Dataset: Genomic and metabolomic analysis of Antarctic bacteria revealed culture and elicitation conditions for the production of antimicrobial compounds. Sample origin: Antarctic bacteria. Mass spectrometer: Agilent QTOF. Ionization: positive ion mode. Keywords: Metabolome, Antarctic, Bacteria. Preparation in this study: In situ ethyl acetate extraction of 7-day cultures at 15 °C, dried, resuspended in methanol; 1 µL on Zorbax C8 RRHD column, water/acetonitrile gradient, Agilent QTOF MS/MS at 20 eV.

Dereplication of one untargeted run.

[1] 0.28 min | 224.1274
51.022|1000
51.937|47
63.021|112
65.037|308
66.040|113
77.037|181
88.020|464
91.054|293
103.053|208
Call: Composition C12H18NO3+; not identified further. Estimated probability 1.00.
Peaks: 103.053: C8H7+; 91.054: C7H7+; 77.037: C6H5+; 51.022: C4H3+

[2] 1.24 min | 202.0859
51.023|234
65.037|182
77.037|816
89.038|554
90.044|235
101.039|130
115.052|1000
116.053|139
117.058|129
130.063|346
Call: Composition C12H12NO2+; not identified further. Estimated probability 0.99.
Peaks: 130.063: C9H8N+ (loss of C3H4O2); 115.052: C9H7+ (loss of C3H5NO2); 101.039: C8H5+; 89.038: C7H5+; 77.037: C6H5+; 65.037: C5H5+; 51.023: C4H3+

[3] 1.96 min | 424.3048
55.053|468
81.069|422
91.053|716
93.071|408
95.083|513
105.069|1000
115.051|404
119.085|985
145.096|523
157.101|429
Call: Composition C24H42NO5+; not identified further. Estimated probability 0.98.
Peaks: 157.101: C12H13+; 119.085: C9H11+; 105.069: C8H9+; 93.071: C7H9+; 91.053: C7H7+; 81.069: C6H9+; 55.053: C4H7+

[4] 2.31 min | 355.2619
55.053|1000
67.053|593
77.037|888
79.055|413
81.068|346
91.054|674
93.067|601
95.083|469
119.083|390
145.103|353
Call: Composition C24H35O2+; not identified further. This ion alone may not settle the call. Estimated probability 0.98.
Peaks: 91.054: C7H7+; 81.068: C6H9+; 79.055: C6H7+; 77.037: C6H5+; 67.053: C5H7+; 55.053: C4H7+
